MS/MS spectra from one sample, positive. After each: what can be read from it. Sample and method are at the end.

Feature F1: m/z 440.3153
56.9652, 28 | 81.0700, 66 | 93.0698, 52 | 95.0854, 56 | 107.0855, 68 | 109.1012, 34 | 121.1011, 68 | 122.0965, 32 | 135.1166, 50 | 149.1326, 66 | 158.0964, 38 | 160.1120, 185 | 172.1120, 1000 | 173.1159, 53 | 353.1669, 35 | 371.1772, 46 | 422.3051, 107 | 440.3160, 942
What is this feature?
Ion formula C28H42NO3+; adduct and structure open. Confidence 0.98. tR 5.0 min.
Assigned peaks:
- 440.3160 C28H42NO3+ (precursor)
- 422.3051 C28H40NO2+
- 172.1120 C12H14N+
- 160.1120 C11H14N+
- 149.1326 C11H17+
- 135.1166 C10H15+
- 121.1011 C9H13+
- 107.0855 C8H11+
- 95.0854 C7H11+
- 93.0698 C7H9+
- 81.0700 C6H9+

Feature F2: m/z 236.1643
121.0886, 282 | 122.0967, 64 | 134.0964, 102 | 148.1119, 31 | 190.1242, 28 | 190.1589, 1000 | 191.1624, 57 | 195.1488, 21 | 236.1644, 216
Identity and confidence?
Likely formula C14H21NO2 ([M+H]+, ion C14H22NO2+). Likely class: Carboxylic acids and derivatives. Confidence 1.00. tR 5.4 min.
Candidates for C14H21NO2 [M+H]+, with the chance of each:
- 2-(2,6-dimethylanilino)-4-methylpentanoic acid, Cc1cccc(C)c1NC(CC(C)C)C(=O)O: 11%
- 2-(3,5-dimethylanilino)-4-methylpentanoic acid, Cc1cc(C)cc(NC(CC(C)C)C(=O)O)c1: 6%
- something else: 83%
Assigned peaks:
- 236.1644 C14H22NO2+ (precursor)
- 190.1589 C13H20N+
- 134.0964 C9H12N+
- 122.0967 C8H12N+
- 121.0886 C8H11N+•

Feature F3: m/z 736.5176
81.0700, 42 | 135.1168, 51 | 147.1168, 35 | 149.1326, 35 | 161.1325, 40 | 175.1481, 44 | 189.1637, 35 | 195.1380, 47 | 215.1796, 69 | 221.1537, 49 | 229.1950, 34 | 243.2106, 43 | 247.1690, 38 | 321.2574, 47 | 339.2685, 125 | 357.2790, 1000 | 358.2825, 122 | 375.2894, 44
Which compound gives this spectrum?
No annotation. tR 5.6 min.

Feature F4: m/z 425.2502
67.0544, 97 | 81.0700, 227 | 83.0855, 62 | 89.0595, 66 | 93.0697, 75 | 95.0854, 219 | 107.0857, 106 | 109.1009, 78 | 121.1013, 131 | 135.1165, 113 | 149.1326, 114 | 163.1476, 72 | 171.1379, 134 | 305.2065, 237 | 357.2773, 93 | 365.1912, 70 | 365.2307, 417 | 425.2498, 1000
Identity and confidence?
Likely formula C21H38O7 ([M+Na]+, ion C21H38NaO7+). Confidence 0.92. tR 5.6 min.
Assigned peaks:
- 425.2498 C21H38NaO7+ (precursor)
- 365.2307 C19H34NaO5+
- 171.1379 C10H19O2+
- 163.1476 C12H19+
- 149.1326 C11H17+
- 135.1165 C10H15+
- 121.1013 C9H13+
- 109.1009 C8H13+
- 107.0857 C8H11+
- 95.0854 C7H11+
- 93.0697 C7H9+
- 89.0595 C4H9O2+
- 83.0855 C6H11+
- 81.0700 C6H9+
- 67.0544 C5H7+

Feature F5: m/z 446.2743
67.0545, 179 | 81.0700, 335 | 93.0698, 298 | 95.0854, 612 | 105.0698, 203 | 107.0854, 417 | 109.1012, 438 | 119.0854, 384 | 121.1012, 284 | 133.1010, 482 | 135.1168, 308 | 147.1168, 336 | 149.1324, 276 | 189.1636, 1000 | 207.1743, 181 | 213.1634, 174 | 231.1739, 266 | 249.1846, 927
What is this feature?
Likely formula C22H36O8 ([M+NH4]+, ion C22H40NO8+). Confidence 0.99. tR 6.0 min.
Assigned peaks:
- 249.1846 C16H25O2+
- 231.1739 C16H23O+
- 213.1634 C16H21+
- 207.1743 C14H23O+
- 189.1636 C14H21+
- 149.1324 C11H17+
- 147.1168 C11H15+
- 135.1168 C10H15+
- 121.1012 C9H13+
- 119.0854 C9H11+
- 109.1012 C8H13+
- 107.0854 C8H11+
- 105.0698 C8H9+
- 95.0854 C7H11+
- 93.0698 C7H9+
- 81.0700 C6H9+
- 67.0545 C5H7+

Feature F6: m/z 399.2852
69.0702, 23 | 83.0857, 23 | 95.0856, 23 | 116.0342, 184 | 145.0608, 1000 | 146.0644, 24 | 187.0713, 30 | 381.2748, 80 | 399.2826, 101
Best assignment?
Ion formula C21H39N2O5+; adduct and structure open. Likely class: Carboxylic acids and derivatives. Confidence 0.92. tR 6.0 min.
Assigned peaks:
- 399.2826 C21H39N2O5+ (precursor)
- 381.2748 C21H37N2O4+
- 145.0608 C5H9N2O3+
- 116.0342 C4H6NO3+

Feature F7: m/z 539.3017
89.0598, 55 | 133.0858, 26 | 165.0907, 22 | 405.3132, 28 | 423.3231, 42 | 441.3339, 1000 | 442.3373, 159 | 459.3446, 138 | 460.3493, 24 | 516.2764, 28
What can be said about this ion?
Likely formula C27H48O7S ([M+Na]+, ion C27H48NaO7S+). Confidence 0.97. tR 4.8 min.
Assigned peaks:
- 459.3446 C27H48NaO4+
- 441.3339 C27H46NaO3+

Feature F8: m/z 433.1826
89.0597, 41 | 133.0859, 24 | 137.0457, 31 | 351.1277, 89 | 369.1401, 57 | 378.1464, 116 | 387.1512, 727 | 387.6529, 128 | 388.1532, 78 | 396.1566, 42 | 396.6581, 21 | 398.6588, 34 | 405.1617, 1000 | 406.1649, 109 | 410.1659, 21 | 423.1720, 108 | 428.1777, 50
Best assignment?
Not annotated. tR 5.3 min.

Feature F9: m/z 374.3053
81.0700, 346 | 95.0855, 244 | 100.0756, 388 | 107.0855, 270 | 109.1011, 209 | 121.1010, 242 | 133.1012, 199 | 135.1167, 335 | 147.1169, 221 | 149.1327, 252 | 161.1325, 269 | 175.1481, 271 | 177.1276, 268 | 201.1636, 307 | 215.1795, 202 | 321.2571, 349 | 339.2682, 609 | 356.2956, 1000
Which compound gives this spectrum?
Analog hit: ChenoDeoxyCholic acid | CC(CCC(=O)O)C1CCC2C3C(O)CC4CC(O)CCC4(C)C3CCC12C | [M+H-H2O]+ | delta -0.9840 | +HN -O. (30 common, 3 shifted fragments) That gives C24H40NO2+. Probably O replaced by NH (such as acid to amide); the site is not known. The link is tentative. tR 5.1 min.
Assigned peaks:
- 356.2956 C24H38NO+
- 339.2682 C24H35O+
- 321.2571 C24H33+
- 215.1795 C16H23+
- 201.1636 C15H21+
- 177.1276 C12H17O+
- 175.1481 C13H19+
- 161.1325 C12H17+
- 149.1327 C11H17+
- 147.1169 C11H15+
- 135.1167 C10H15+
- 121.1010 C9H13+
- 109.1011 C8H13+
- 107.0855 C8H11+
- 100.0756 C5H10NO+
- 95.0855 C7H11+
- 81.0700 C6H9+

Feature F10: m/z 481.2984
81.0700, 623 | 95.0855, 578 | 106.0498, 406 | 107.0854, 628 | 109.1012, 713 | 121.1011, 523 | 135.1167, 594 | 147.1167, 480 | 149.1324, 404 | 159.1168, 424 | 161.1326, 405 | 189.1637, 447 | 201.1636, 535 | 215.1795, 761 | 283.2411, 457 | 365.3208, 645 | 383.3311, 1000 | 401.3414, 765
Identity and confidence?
Ion formula C27H45O5S+; adduct and structure open. Confidence 0.95. tR 4.8 min.
Assigned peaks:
- 401.3414 C27H45O2+
- 383.3311 C27H43O+
- 283.2411 C21H31+
- 215.1795 C16H23+
- 201.1636 C15H21+
- 189.1637 C14H21+
- 161.1326 C12H17+
- 159.1168 C12H15+
- 149.1324 C11H17+
- 147.1167 C11H15+
- 135.1167 C10H15+
- 121.1011 C9H13+
- 109.1012 C8H13+
- 107.0854 C8H11+
- 95.0855 C7H11+
- 81.0700 C6H9+

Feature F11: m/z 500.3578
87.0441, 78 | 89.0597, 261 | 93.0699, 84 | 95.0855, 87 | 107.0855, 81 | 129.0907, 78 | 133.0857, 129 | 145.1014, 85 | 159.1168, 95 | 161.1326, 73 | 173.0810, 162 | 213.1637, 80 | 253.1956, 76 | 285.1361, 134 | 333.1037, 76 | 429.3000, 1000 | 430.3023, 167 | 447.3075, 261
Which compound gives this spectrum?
Likely formula C27H46O7 ([M+NH4]+, ion C27H50NO7+). Confidence 0.94. tR 4.7 min.
Assigned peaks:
- 429.3000 C27H41O4+
- 253.1956 C19H25+
- 213.1637 C16H21+
- 173.0810 C8H13O4+
- 161.1326 C12H17+
- 159.1168 C12H15+
- 145.1014 C11H13+
- 129.0907 C7H13O2+
- 107.0855 C8H11+
- 95.0855 C7H11+
- 93.0699 C7H9+
- 87.0441 C4H7O2+

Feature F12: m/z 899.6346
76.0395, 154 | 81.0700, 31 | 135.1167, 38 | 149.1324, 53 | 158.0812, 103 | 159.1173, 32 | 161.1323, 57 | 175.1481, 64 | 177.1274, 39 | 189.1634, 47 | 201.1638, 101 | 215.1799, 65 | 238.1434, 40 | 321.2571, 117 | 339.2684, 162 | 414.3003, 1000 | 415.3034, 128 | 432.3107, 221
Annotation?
Ion formula C52H87N2O10+; adduct and structure open. Likely class: Steroids and steroid derivatives. Confidence 1.00. tR 5.0 min.
Candidates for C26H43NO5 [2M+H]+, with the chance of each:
- glycodeoxycholic acid, CC(CCC(=O)NCC(=O)O)C1CCC2C3CCC4CC(O)CCC4(C)C3CC(O)C12C: 30%
- Glycoursodeoxycholic acid, CC(CCC(=O)NCC(=O)O)C1CCC2C3C(O)CC4CC(O)CCC4(C)C3CCC12C: 29%
- Glycohyodeoxycholic acid, CC(CCC(=O)NCC(=O)O)C1CCC2C3CC(O)C4CC(O)CCC4(C)C3CCC12C: 4%
- something else: 37%
Assigned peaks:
- 432.3107 C26H42NO4+
- 414.3003 C26H40NO3+
- 339.2684 C24H35O+
- 321.2571 C24H33+
- 238.1434 C13H20NO3+
- 215.1799 C16H23+
- 201.1638 C15H21+
- 189.1634 C14H21+
- 175.1481 C13H19+
- 161.1323 C12H17+
- 158.0812 C7H12NO3+
- 149.1324 C11H17+
- 76.0395 C2H6NO2+

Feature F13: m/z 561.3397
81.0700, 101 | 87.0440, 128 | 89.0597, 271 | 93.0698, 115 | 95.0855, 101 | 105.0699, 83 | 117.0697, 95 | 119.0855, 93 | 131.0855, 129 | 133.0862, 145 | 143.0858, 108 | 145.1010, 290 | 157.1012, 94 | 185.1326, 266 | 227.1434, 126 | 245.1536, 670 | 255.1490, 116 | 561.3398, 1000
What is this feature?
Likely formula C30H50O8 ([M+Na]+, ion C30H50NaO8+). Confidence 0.92. tR 5.3 min.
Assigned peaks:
- 561.3398 C30H50NaO8+ (precursor)
- 245.1536 C16H21O2+
- 227.1434 C16H19O+
- 185.1326 C14H17+
- 157.1012 C12H13+
- 145.1010 C11H13+
- 143.0858 C11H11+
- 131.0855 C10H11+
- 119.0855 C9H11+
- 117.0697 C9H9+
- 105.0699 C8H9+
- 95.0855 C7H11+
- 93.0698 C7H9+
- 87.0440 C4H7O2+
- 81.0700 C6H9+

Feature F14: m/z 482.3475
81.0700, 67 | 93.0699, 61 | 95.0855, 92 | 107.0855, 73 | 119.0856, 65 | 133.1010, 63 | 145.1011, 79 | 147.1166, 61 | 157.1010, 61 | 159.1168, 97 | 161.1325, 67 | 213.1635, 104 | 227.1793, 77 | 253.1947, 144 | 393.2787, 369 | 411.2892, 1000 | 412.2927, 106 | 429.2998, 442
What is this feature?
Level 3: related to the [M+NH4]+ ion of trihydroxycholestanoic acid, CC(CCCC(C)C1CCC2C3C(O)CC4CC(O)CCC4(C)C3CC(O)C12C)C(=O)O, with +O -H2 (+13.9793 Da). 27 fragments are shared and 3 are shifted. Likely C27H44O6, observed as [M+NH4]+. Likely change: CH2 oxidized to a carbonyl. The formula is firmer than the structure. tR 4.9 min.
Assigned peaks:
- 429.2998 C27H41O4+
- 411.2892 C27H39O3+
- 393.2787 C27H37O2+
- 253.1947 C19H25+
- 227.1793 C17H23+
- 213.1635 C16H21+
- 161.1325 C12H17+
- 159.1168 C12H15+
- 157.1010 C12H13+
- 147.1166 C11H15+
- 145.1011 C11H13+
- 119.0856 C9H11+
- 107.0855 C8H11+
- 95.0855 C7H11+
- 93.0699 C7H9+
- 81.0700 C6H9+

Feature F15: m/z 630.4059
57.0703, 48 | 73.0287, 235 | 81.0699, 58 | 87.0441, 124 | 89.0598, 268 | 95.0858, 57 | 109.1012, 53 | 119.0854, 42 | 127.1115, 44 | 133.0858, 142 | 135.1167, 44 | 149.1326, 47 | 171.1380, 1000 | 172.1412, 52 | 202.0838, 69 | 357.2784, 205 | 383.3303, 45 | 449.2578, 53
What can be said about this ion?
Likely formula C29H56O13 ([M+NH4]+, ion C29H60NO13+). Confidence 0.94. tR 5.7 min.
Candidates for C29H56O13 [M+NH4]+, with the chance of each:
- CCCCCCCC(=O)OCCOCCOCCOCCOCCOCCOCCOCCOCCOCCC(=O)O: 42%
- CCCCCCCC(=O)OCCOCCOCCOCCOCCOCCOCCOCCOCCOCC(=O)OC: 14%
- CCCCC(CC)C(=O)OCCOCCOCCOCCOCCOCCOCCOCCOCCOCCC(=O)O: 8%
- something else: 36%
Assigned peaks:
- 171.1380 C10H19O2+
- 149.1326 C11H17+
- 135.1167 C10H15+
- 127.1115 C8H15O+
- 119.0854 C9H11+
- 109.1012 C8H13+
- 95.0858 C7H11+
- 89.0598 C4H9O2+
- 87.0441 C4H7O2+
- 81.0699 C6H9+
- 73.0287 C3H5O2+
- 57.0703 C4H9+

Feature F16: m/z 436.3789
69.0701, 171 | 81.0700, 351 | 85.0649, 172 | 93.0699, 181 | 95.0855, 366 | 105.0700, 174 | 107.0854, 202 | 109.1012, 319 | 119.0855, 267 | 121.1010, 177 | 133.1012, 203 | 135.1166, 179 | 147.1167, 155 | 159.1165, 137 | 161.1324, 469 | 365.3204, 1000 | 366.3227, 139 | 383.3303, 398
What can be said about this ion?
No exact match. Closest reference: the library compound, CCC1C(O)C2C(CC(O)C3(C)C(C(C)CC(C)C(=O)O)CCC23)C2(C)CCC(O)CC12 ([M+NH4]+ 468.3684), shifted by -31.9898 (-O2). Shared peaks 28, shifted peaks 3. That gives C27H46O3 ([M+NH4]+). Treat the relationship as a lead only. tR 4.8 min.
Assigned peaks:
- 383.3303 C27H43O+
- 365.3204 C27H41+
- 161.1324 C12H17+
- 159.1165 C12H15+
- 147.1167 C11H15+
- 135.1166 C10H15+
- 121.1010 C9H13+
- 119.0855 C9H11+
- 109.1012 C8H13+
- 107.0854 C8H11+
- 105.0700 C8H9+
- 95.0855 C7H11+
- 93.0699 C7H9+
- 81.0700 C6H9+
- 69.0701 C5H9+

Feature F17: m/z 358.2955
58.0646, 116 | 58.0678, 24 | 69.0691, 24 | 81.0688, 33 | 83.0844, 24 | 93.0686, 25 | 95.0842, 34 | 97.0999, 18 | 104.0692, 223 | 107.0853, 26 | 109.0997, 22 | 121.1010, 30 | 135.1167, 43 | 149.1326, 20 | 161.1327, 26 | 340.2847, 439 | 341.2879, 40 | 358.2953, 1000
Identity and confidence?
Ion formula C20H40NO4+; adduct and structure open. Confidence 0.92. tR 4.9 min.
Assigned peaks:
- 358.2953 C20H40NO4+ (precursor)
- 340.2847 C20H38NO3+
- 161.1327 C12H17+
- 149.1326 C11H17+
- 135.1167 C10H15+
- 121.1010 C9H13+
- 107.0853 C8H11+
- 69.0691 C5H9+
- 58.0646 C3H8N+

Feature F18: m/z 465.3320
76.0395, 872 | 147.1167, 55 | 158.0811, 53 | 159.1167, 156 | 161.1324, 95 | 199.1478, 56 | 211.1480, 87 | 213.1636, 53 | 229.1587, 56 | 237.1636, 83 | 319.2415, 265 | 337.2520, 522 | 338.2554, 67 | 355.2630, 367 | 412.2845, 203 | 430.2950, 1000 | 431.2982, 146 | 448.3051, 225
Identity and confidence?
Likely formula C26H41NO5 ([M+NH4]+, ion C26H45N2O5+). Likely class: Steroids and steroid derivatives. Confidence 0.99. tR 4.7 min.
Candidates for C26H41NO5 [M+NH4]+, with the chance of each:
- 7-oxo-glycolithocholate, CC(CCC(=O)NCC(=O)O)C1CCC2C3C(=O)CC4CC(O)CCC4(C)C3CCC12C: 47%
- something else: 53%
Assigned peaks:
- 448.3051 C26H42NO5+
- 430.2950 C26H40NO4+
- 412.2845 C26H38NO3+
- 355.2630 C24H35O2+
- 337.2520 C24H33O+
- 319.2415 C24H31+
- 237.1636 C18H21+
- 229.1587 C16H21O+
- 213.1636 C16H21+
- 211.1480 C16H19+
- 199.1478 C15H19+
- 161.1324 C12H17+
- 159.1167 C12H15+
- 158.0811 C7H12NO3+
- 147.1167 C11H15+
- 76.0395 C2H6NO2+

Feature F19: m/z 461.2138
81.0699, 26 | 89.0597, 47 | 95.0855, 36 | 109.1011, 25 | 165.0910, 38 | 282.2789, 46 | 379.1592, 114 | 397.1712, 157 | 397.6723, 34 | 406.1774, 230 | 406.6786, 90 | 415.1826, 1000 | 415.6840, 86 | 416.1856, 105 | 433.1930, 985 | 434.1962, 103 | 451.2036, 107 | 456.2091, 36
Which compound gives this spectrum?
Not annotated. tR 6.0 min.

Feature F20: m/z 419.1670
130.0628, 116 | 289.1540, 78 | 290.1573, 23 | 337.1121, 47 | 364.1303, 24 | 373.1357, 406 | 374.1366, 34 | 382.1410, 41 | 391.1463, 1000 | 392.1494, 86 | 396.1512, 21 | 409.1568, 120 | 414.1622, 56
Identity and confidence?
Unassigned. tR 5.2 min.

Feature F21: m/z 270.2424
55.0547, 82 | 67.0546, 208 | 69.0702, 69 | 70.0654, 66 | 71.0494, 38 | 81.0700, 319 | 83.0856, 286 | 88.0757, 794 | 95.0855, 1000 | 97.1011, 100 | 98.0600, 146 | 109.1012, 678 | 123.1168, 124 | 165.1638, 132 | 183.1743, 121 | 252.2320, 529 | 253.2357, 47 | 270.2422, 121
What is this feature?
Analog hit: N-lauroylethanolamine | CCCCCCCCCCCC(=O)NCCO | [M+H]+ | delta +26.0157 | +C2H2. 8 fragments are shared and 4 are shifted. That gives C16H31NO2 ([M+H]+). Most simply C2H2 more (two carbons and a double bond), position undetermined. Treat the relationship as a lead only. tR 5.8 min.
Assigned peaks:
- 270.2422 C16H32NO2+ (precursor)
- 252.2320 C16H30NO+
- 123.1168 C9H15+
- 109.1012 C8H13+
- 97.1011 C7H13+
- 95.0855 C7H11+
- 88.0757 C4H10NO+
- 83.0856 C6H11+
- 81.0700 C6H9+
- 69.0702 C5H9+
- 67.0546 C5H7+
- 55.0547 C4H7+

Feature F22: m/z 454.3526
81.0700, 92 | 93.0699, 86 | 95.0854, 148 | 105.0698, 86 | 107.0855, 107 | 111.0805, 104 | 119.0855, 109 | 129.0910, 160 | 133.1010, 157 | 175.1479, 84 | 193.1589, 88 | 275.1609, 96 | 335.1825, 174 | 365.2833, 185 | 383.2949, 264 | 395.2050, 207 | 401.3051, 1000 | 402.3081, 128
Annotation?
Likely formula C26H44O5 ([M+NH4]+, ion C26H48NO5+). Likely class: Steroids and steroid derivatives. Confidence 0.92. tR 4.7 min.
Assigned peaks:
- 401.3051 C26H41O3+
- 383.2949 C26H39O2+
- 365.2833 C26H37O+
- 193.1589 C13H21O+
- 175.1479 C13H19+
- 129.0910 C7H13O2+
- 119.0855 C9H11+
- 111.0805 C7H11O+
- 107.0855 C8H11+
- 105.0698 C8H9+
- 95.0854 C7H11+
- 93.0699 C7H9+
- 81.0700 C6H9+

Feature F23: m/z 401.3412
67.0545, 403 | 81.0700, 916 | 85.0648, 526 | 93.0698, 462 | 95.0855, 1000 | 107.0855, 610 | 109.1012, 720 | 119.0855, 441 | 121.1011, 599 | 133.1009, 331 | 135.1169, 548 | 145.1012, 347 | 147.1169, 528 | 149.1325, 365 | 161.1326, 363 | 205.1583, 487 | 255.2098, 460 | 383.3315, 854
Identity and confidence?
Level 3: related to the [M+H-H2O]+ ion of 24(S)-hydroxycholesterol, CC(C)C(O)CCC(C)C1CCC2C3CC=C4CC(O)CCC4(C)C3CCC12C, with +O (+15.9949 Da). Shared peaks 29, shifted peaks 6. Ion formula C27H45O2+. Likely change: an extra oxygen (hydroxylated or oxidized form). The scaffold is a hypothesis. tR 5.6 min.
Assigned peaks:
- 383.3315 C27H43O+
- 255.2098 C19H27+
- 205.1583 C14H21O+
- 161.1326 C12H17+
- 149.1325 C11H17+
- 147.1169 C11H15+
- 145.1012 C11H13+
- 135.1169 C10H15+
- 121.1011 C9H13+
- 119.0855 C9H11+
- 109.1012 C8H13+
- 107.0855 C8H11+
- 95.0855 C7H11+
- 93.0698 C7H9+
- 85.0648 C5H9O+
- 81.0700 C6H9+
- 67.0545 C5H7+

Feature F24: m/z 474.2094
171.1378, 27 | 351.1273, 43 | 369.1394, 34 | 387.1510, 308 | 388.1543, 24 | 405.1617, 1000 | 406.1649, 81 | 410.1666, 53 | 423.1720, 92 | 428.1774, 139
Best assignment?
Unknown. tR 5.3 min.

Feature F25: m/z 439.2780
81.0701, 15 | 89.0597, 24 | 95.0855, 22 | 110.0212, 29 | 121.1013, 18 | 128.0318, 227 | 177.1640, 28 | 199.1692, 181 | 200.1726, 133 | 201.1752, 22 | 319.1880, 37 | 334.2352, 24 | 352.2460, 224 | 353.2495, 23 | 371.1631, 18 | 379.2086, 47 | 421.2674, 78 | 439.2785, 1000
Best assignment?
Likely formula C21H40N2O6 ([M+Na]+, ion C21H40N2NaO6+). Confidence 0.93. tR 5.9 min.
Candidates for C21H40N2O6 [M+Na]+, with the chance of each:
- CCCCCCCCCCCCCC(O)CC(=O)NCC(=O)NC(CO)C(=O)O (in silico): 8%
- CC(C)CCCCCCCCCCC(O)CC(=O)NCC(=O)NC(CO)C(=O)O (in silico): 5%
- something else: 87%
Assigned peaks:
- 439.2785 C21H40N2NaO6+ (precursor)
- 421.2674 C21H38N2NaO5+
- 379.2086 C19H32NaO6+
- 352.2460 C18H35NNaO4+
- 334.2352 C18H33NNaO3+
- 319.1880 C17H28NaO4+
- 199.1692 C12H23O2+
- 177.1640 C13H21+
- 128.0318 C3H7NNaO3+
- 121.1013 C9H13+
- 110.0212 C3H5NNaO2+
- 95.0855 C7H11+
- 81.0701 C6H9+

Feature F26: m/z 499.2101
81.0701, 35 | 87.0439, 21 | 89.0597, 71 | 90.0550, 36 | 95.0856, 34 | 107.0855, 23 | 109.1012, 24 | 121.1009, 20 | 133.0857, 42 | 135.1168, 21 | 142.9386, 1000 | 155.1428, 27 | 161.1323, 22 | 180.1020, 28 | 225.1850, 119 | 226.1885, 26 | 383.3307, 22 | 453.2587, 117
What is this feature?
No annotation. tR 4.9 min.

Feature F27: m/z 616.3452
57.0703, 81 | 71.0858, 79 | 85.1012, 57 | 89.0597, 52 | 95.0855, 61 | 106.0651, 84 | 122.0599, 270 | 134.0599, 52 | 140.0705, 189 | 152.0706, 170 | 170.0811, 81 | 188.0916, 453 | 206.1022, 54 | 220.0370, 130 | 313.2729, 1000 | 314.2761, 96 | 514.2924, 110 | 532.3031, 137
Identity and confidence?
Likely formula C27H54NO12P ([M+H]+, ion C27H55NO12P+). Confidence 0.95. tR 5.9 min.
Candidates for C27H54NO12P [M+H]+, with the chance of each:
- CCCCCCCCCCCCCCCC(=O)OCC(O)COP(=O)(O)OCCNCC1(O)OCC(O)C(O)C1O: 24%
- CCCCCCCCCCCCCCCC(=O)OC(CO)COP(=O)(O)OCCNCC1(O)OCC(O)C(O)C1O: 9%
- something else: 67%
Assigned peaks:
- 532.3031 C26H47NO8P+
- 514.2924 C26H45NO7P+
- 313.2729 C19H37O3+
- 220.0370 C7H11NO5P+
- 206.1022 C8H16NO5+
- 188.0916 C8H14NO4+
- 170.0811 C8H12NO3+
- 152.0706 C8H10NO2+
- 140.0705 C7H10NO2+
- 134.0599 C8H8NO+
- 122.0599 C7H8NO+
- 106.0651 C7H8N+
- 95.0855 C7H11+
- 89.0597 C4H9O2+
- 85.1012 C6H13+
- 71.0858 C5H11+
- 57.0703 C4H9+

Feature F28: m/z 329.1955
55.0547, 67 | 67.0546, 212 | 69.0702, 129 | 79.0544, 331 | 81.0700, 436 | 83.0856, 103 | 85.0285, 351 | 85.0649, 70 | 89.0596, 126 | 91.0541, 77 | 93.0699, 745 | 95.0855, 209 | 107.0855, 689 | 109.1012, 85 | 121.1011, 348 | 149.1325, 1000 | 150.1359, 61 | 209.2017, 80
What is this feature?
Likely formula C17H28O6 ([M+H]+, ion C17H29O6+). Confidence 0.94. tR 5.4 min.
Assigned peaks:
- 149.1325 C11H17+
- 121.1011 C9H13+
- 109.1012 C8H13+
- 107.0855 C8H11+
- 95.0855 C7H11+
- 93.0699 C7H9+
- 91.0541 C7H7+
- 89.0596 C4H9O2+
- 85.0649 C5H9O+
- 85.0285 C4H5O2+
- 83.0856 C6H11+
- 81.0700 C6H9+
- 79.0544 C6H7+
- 69.0702 C5H9+
- 67.0546 C5H7+
- 55.0547 C4H7+

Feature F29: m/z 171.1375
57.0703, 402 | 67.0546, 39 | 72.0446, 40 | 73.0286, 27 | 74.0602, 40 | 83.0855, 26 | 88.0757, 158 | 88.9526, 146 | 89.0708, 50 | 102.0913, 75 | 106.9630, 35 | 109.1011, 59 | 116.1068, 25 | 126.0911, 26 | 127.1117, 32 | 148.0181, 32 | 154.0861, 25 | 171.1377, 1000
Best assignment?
Ion formula C10H19O2+; adduct and structure open. Confidence 0.93. tR 5.0 min.
Assigned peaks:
- 171.1377 C10H19O2+ (precursor)
- 127.1117 C8H15O+
- 109.1011 C8H13+
- 83.0855 C6H11+
- 73.0286 C3H5O2+
- 67.0546 C5H7+
- 57.0703 C4H9+

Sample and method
Sample origin: Homo sapiens
MS platform: Q Exactive
Study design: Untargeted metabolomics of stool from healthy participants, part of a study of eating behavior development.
Sample metadata: material: stool; extract: ethanol-water (9:1); method: C18 RP-UHPLC, Q Exactive, positive mode; clinical group: healthy
Title: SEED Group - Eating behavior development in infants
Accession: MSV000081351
